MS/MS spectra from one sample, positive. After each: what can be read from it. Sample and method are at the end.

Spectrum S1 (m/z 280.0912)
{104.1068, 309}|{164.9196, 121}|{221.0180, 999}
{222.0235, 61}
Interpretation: C8H20NO6P, seen as [M+Na]+; assigned to Glycero-3-phosphocholine, C[N+](C)(C)CCOP(=O)([O-])OCC(O)CO. Estimated probability 0.96. RT = 14 s.
Structure candidates for C8H20NO6P [M+Na]+, most likely first: Glycero-3-phosphocholine, C[N+](C)(C)CCOP(=O)([O-])OCC(O)CO: 96%; none of these: 4%
Peaks: m/z 104.1068 C5H14NO+ choline; m/z 221.0180 C5H11NaO6P+ (piece *CCOP(=O)([O-])OCC(O)CO)

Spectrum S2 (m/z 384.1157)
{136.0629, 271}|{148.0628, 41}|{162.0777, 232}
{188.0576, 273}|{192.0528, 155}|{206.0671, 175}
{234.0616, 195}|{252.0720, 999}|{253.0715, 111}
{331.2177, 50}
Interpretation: Neutral formula C14H17N5O8 ([M+H]+); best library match S-N6-succinyladenosine, SMILES C(O)C1OC(n2cnc3c(NC(CC(=O)O)C(=O)O)ncnc32)C(O)C1O. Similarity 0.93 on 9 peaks. RT = 36 s.
Peaks: m/z 162.0777 C7H8N5+; m/z 252.0720 C9H10N5O4+ (piece *n1cnc2c(NC(CC(=O)O)C(=O)O)ncnc21)

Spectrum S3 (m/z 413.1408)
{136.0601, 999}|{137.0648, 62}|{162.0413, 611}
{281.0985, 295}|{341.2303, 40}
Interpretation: [M+H]+ of C15H20N6O8. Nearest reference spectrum N6-Threonylcarbamoyladenosine, CC(O)C(NC(=O)Nc1ncnc2c1ncn2C1OC(CO)C(O)C1O)C(=O)O; the fit is partial, so an isomer is as likely. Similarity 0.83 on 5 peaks. RT = 121 s.
Peaks: m/z 162.0413 C6H4N5O+; m/z 281.0985 C10H13N6O4+

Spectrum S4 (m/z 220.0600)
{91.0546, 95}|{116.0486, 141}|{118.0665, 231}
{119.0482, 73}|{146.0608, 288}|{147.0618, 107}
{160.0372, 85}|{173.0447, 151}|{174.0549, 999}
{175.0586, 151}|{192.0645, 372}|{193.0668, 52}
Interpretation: Ion C11H10NO4+, likely [M+H]+ of C11H9NO4; structure open. Estimated probability 0.99. RT = 154 s.
Structure candidates for C11H9NO4 [M+H]+, most likely first: 4-hydroxy-8-methoxyquinoline-2-carboxylic acid, COc1cccc2c(O)cc(C(=O)O)nc12: 40%; 2-(8-hydroxy-4-oxo-1H-quinolin-2-yl)acetic acid, O=C(O)Cc1cc(=O)c2cccc(O)c2[nH]1: 4%; none of these: 56%
Peaks: m/z 91.0546 C7H7+; m/z 116.0486 C8H6N+; m/z 119.0482 C8H7O+; m/z 146.0608 C9H8NO+; m/z 174.0549 C10H8NO2+; m/z 192.0645 C10H10NO3+

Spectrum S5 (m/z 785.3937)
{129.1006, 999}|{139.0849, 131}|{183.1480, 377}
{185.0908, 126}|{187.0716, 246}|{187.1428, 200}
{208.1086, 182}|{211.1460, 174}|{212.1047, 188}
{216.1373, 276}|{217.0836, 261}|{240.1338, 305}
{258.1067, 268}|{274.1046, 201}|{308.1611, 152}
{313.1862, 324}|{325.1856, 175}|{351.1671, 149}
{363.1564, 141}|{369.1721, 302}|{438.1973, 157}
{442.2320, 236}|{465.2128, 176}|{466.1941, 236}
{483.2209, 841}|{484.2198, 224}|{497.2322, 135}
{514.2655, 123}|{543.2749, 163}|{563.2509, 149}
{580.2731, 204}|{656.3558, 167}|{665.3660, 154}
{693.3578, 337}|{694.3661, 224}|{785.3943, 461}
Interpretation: Unknown. RT = 170 s

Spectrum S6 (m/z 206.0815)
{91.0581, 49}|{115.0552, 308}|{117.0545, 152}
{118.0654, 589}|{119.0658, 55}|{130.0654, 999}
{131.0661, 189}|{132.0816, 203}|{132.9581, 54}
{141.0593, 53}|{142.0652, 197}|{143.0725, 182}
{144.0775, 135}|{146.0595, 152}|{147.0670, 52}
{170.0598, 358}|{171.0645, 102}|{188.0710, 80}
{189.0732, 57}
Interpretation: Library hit: Indolelactic acid; C11H11NO3; [M+H]+; O=C(O)C(O)Cc1c[nH]c2ccccc12. Isomers are not excluded. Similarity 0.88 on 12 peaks. RT = 174 s.
Peaks: m/z 115.0552 C9H7+; m/z 117.0545 C5H9O3+; m/z 118.0654 C8H8N+ (piece *c1c[nH]c2ccccc12); m/z 130.0654 C9H8N+ indolylmethyl (quinolinium); m/z 132.0816 C9H10N+ (piece *Cc1c[nH]c2ccccc12); m/z 142.0652 C10H8N+; m/z 146.0595 C9H8NO+; m/z 170.0598 C11H8NO+; m/z 188.0710 C11H10NO2+

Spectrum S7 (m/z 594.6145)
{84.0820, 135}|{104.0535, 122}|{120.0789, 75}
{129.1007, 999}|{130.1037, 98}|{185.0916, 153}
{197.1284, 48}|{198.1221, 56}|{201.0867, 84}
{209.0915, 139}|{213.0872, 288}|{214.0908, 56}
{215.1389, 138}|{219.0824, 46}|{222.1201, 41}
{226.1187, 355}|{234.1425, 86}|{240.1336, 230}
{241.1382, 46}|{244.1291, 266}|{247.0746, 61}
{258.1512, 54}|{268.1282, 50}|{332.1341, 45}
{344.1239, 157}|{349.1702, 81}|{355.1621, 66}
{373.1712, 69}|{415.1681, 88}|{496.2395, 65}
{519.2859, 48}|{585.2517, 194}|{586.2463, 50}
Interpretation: No annotation. RT = 194 s

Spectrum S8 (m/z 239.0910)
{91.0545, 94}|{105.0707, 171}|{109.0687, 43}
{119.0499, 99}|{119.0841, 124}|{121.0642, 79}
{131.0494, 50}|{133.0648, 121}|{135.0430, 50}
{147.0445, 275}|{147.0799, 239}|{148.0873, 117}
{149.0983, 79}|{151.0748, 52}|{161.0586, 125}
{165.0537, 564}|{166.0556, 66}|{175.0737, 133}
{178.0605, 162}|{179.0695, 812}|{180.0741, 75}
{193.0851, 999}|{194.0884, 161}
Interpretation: Ion C12H15O5+, likely [M+H]+ of C12H14O5; structure open. Estimated probability 0.96. RT = 196 s.
Peaks: m/z 91.0545 C7H7+; m/z 105.0707 C8H9+; m/z 119.0499 C8H7O+; m/z 119.0841 C9H11+; m/z 121.0642 C8H9O+; m/z 131.0494 C9H7O+; m/z 133.0648 C9H9O+; m/z 135.0430 C8H7O2+; m/z 147.0445 C9H7O2+; m/z 147.0799 C10H11O+; m/z 151.0748 C9H11O2+; m/z 161.0586 C10H9O2+; m/z 165.0537 C9H9O3+; m/z 175.0737 C11H11O2+; m/z 179.0695 C10H11O3+; m/z 193.0851 C11H13O3+

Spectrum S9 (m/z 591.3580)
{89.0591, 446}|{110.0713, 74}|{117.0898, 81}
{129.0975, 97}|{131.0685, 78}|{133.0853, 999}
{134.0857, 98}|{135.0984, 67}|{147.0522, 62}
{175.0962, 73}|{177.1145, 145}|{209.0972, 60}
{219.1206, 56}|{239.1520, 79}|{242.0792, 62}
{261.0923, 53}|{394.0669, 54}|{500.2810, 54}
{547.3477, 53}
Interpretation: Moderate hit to HO-PEG13-OH, OCCOCCOCCOCCOCCOCCOCCOCCOCCOCCOCCOCCOCCO; C26H54O14 as [M+H]+. The formula is firmer than the structure. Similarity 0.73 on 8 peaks. RT = 203 s.
Peaks: m/z 89.0591 C4H9O2+; m/z 117.0898 C6H13O2+; m/z 131.0685 C6H11O3+; m/z 133.0853 C6H13O3+; m/z 175.0962 C8H15O4+

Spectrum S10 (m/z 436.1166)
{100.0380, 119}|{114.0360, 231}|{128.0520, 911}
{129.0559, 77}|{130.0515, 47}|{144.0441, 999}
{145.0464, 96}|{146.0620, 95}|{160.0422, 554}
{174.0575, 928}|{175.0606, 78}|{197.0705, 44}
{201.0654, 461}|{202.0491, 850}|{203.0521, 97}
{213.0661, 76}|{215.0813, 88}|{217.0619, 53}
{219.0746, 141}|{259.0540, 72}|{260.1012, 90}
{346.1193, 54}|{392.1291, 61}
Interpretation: Ion C19H22N3O7S+, likely [M+H]+ of C19H21N3O7S; structure open. Estimated probability 0.91. RT = 207 s.
Structure candidates for C19H21N3O7S [M+H]+, most likely first: CC1(C)SC(C(NC(=O)c2c(-c3ccccc3)noc2CO)C(=O)O)NC1C(=O)O (in silico): 12%; CC1(C)SC(C(NC(=O)c2c(CC(=O)O)[nH]c3ccccc23)C(=O)O)NC1C(=O)O (in silico): 7%; none of these: 81%
Peaks: m/z 100.0380 C4H6NO2+; m/z 114.0360 C5H8NS+; m/z 128.0520 C6H10NS+; m/z 144.0441 C9H6NO+; m/z 146.0620 C6H12NOS+; m/z 160.0422 C6H10NO2S+; m/z 174.0575 C7H12NO2S+; m/z 197.0705 C12H9N2O+; m/z 201.0654 C11H9N2O2+; m/z 213.0661 C12H9N2O2+; m/z 215.0813 C12H11N2O2+; m/z 219.0746 C11H11N2O3+; m/z 260.1012 C13H14N3O3+; m/z 346.1193 C17H20N3O3S+; m/z 392.1291 C18H22N3O5S+

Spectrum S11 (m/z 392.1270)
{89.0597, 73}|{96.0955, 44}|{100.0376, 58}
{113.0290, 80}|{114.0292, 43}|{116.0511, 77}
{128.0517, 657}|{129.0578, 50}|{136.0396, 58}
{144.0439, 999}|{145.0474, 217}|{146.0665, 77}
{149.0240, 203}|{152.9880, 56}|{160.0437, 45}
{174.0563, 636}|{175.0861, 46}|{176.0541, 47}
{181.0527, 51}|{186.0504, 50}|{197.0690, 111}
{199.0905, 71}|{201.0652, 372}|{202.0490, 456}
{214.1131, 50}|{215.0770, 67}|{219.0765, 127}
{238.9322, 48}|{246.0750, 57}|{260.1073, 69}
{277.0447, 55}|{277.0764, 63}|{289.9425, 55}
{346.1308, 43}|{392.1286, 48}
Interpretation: Ion C18H22N3O5S+, likely [M+H]+ of C18H21N3O5S; structure open. Estimated probability 0.95. RT = 215 s.
Structure candidates for C18H21N3O5S [M+H]+, most likely first: CC1(C)SC(CNC(=O)c2c(-c3ccccc3)noc2CO)NC1C(=O)O (in silico): 21%; none of these: 79%
Peaks: m/z 100.0376 C4H6NO2+; m/z 114.0292 C3H4N3O2+; m/z 116.0511 C5H10NS+; m/z 128.0517 C6H10NS+; m/z 136.0396 C7H6NO2+; m/z 144.0439 C9H6NO+; m/z 149.0240 C8H5O3+; m/z 160.0437 C6H10NO2S+; m/z 174.0563 C7H12NO2S+; m/z 175.0861 C10H11N2O+; m/z 176.0541 C6H10NO5+; m/z 181.0527 C6H13O4S+; m/z 186.0504 C6H8N3O4+; m/z 197.0690 C12H9N2O+; m/z 199.0905 C9H15N2OS+; m/z 201.0652 C11H9N2O2+; m/z 219.0765 C11H11N2O3+; m/z 246.0750 C13H12NO4+; m/z 277.0447 C16H9N2OS+; m/z 392.1286 precursor

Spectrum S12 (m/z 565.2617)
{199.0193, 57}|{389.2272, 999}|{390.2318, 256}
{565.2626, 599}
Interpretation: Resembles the [M+Na]+ spectrum of Cholic acid glucuronide (CC(CCC(=O)O)C1CCC2C3C(O)CC4CC(OC5OC(C(=O)O)C(O)C(O)C5O)CCC4(C)C3CC(O)C12C, m/z 607.3089); the precursor differs by -C3H6. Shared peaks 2, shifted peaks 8. Formula C27H42O11, [M+Na]+. The formula is firmer than the structure. RT = 243 s.
Peaks: m/z 199.0193 C6H8NaO6+; m/z 389.2272 C21H34NaO5+; m/z 565.2626 precursor

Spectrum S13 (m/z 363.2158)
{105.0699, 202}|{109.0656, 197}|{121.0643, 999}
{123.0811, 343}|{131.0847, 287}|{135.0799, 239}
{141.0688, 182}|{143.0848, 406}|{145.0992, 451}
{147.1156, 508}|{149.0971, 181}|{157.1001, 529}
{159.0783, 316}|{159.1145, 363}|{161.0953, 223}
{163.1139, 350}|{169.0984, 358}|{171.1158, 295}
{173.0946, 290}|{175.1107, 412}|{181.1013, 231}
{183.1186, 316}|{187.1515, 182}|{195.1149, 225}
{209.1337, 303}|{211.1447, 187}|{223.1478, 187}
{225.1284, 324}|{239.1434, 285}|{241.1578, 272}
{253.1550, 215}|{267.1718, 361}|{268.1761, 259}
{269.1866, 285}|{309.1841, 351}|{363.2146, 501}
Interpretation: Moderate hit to Hydrocortisone, C1C(O)C2C(CCC3=CC(=O)CCC32C)C2CCC(O)(C(=O)CO)C12C; C21H30O5 as [M+H]+. The formula is firmer than the structure. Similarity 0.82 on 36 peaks. RT = 246 s.
Peaks: m/z 105.0699 C8H9+; m/z 109.0656 C7H9O+; m/z 121.0643 C8H9O+; m/z 123.0811 C8H11O+; m/z 131.0847 C10H11+; m/z 135.0799 C9H11O+; m/z 141.0688 C11H9+; m/z 143.0848 C11H11+; m/z 147.1156 C11H15+; m/z 157.1001 C12H13+; m/z 161.0953 C11H13O+; m/z 171.1158 C13H15+; m/z 173.0946 C12H13O+; m/z 175.1107 C12H15O+; m/z 181.1013 C14H13+; m/z 195.1149 C15H15+; m/z 241.1578 C17H21O+; m/z 267.1718 C19H23O+; m/z 309.1841 C21H25O2+; m/z 363.2146 precursor

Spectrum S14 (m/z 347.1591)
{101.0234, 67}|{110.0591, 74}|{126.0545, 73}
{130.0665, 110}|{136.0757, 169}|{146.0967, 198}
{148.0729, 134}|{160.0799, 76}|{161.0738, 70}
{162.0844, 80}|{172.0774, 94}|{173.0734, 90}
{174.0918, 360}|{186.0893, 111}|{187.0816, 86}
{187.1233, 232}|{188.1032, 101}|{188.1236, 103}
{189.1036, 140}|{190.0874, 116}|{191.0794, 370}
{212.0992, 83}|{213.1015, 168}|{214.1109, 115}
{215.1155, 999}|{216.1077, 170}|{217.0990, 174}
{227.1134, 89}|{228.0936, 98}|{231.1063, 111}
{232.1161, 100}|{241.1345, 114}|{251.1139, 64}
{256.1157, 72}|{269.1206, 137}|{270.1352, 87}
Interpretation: Composition C18H23N2O5+; not identified further. Estimated probability 0.91. RT = 254 s.
Peaks: m/z 101.0234 C4H5O3+; m/z 110.0591 C6H8NO+; m/z 126.0545 C6H8NO2+; m/z 136.0757 C8H10NO+; m/z 146.0967 C10H12N+; m/z 174.0918 C11H12NO+; m/z 186.0893 C12H12NO+; m/z 187.1233 C12H15N2+; m/z 190.0874 C11H12NO2+; m/z 191.0794 C10H11N2O2+; m/z 213.1015 C13H13N2O+; m/z 217.0990 C17H13+; m/z 232.1161 C10H18NO5+; m/z 241.1345 C15H17N2O+; m/z 256.1157 C12H18NO5+

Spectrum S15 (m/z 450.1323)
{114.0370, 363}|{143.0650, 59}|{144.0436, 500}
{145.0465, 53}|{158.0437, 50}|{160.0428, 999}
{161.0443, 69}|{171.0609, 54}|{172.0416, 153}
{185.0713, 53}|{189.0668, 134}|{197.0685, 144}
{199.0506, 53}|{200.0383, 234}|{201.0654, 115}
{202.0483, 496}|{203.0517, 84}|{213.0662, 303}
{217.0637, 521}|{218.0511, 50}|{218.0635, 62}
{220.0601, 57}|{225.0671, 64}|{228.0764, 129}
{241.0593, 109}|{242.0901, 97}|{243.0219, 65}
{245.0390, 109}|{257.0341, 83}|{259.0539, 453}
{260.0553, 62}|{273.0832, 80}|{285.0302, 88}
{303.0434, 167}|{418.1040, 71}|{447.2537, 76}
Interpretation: Ion C20H24N3O7S+, likely [M+H]+ of C20H23N3O7S; structure open. Estimated probability 0.95. RT = 261 s.
Structure candidates for C20H23N3O7S [M+H]+, most likely first: COC(=O)C(NC(=O)c1c(-c2ccccc2)noc1CO)C1NC(C(=O)O)C(C)(C)S1 (in silico): 15%; none of these: 85%
Peaks: m/z 114.0370 C5H8NS+; m/z 144.0436 C9H6NO+; m/z 158.0437 C6H8NO4+; m/z 160.0428 C6H10NO2S+; m/z 171.0609 C3H11N2O6+; m/z 172.0416 C7H10NO2S+; m/z 185.0713 C11H9N2O+; m/z 189.0668 C10H9N2O2+; m/z 199.0506 C11H7N2O2+; m/z 200.0383 C8H10NO3S+; m/z 201.0654 C11H9N2O2+; m/z 213.0662 C12H9N2O2+; m/z 220.0601 C11H10NO4+; m/z 228.0764 C12H10N3O2+; m/z 241.0593 C13H9N2O3+; m/z 242.0901 C13H12N3O2+; m/z 303.0434 C14H11N2O4S+; m/z 418.1040 C19H20N3O6S+

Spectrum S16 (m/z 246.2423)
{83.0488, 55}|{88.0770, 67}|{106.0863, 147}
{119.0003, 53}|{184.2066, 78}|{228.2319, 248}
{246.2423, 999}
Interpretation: Composition C14H32NO2+; not identified further. Estimated probability 1.00. RT = 271 s.
Peaks: m/z 83.0488 C5H7O+; m/z 184.2066 C12H26N+; m/z 228.2319 C14H30NO+; m/z 246.2423 precursor

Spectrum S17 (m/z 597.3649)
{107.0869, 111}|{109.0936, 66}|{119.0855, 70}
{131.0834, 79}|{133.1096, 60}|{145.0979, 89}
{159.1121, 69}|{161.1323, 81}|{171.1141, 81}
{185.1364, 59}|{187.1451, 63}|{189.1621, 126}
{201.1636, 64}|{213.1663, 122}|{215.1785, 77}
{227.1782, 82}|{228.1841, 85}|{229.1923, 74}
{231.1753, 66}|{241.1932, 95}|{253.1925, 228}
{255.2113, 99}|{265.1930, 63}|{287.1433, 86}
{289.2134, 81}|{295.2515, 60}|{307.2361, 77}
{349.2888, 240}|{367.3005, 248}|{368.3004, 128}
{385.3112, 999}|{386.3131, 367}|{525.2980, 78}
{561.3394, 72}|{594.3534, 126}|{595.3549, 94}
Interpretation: Composition C32H53O10+; not identified further. Estimated probability 0.98. RT = 284 s.
Peaks: m/z 119.0855 C9H11+; m/z 161.1323 C12H17+; m/z 189.1621 C14H21+; m/z 201.1636 C15H21+; m/z 215.1785 C16H23+; m/z 227.1782 C17H23+; m/z 231.1753 C16H23O+; m/z 241.1932 C18H25+; m/z 253.1925 C19H25+; m/z 255.2113 C19H27+; m/z 265.1930 C20H25+; m/z 287.1433 C21H19O+; m/z 289.2134 C19H29O2+; m/z 367.3005 C26H39O+; m/z 385.3112 C26H41O2+; m/z 561.3394 C32H49O8+

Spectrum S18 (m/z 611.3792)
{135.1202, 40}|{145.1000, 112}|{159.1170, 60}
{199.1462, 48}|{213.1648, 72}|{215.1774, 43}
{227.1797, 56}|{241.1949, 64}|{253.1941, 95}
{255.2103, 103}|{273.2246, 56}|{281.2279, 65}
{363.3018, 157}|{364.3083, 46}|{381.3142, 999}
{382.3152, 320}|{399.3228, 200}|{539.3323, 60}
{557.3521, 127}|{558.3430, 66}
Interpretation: Composition C33H55O10+; not identified further. Likely class: Steroids and steroid derivatives. Estimated probability 0.98. RT = 296 s.
Peaks: m/z 145.1000 C11H13+; m/z 159.1170 C12H15+; m/z 199.1462 C15H19+; m/z 213.1648 C16H21+; m/z 215.1774 C16H23+; m/z 227.1797 C17H23+; m/z 241.1949 C18H25+; m/z 253.1941 C19H25+; m/z 255.2103 C19H27+; m/z 281.2279 C21H29+; m/z 381.3142 C27H41O+; m/z 399.3228 C27H43O2+; m/z 539.3323 C33H47O6+

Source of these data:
Sample origin: Homo sapiens
MS platform: maXis
Sample metadata: material: plasma
Dataset: S aureus infection biomarkers
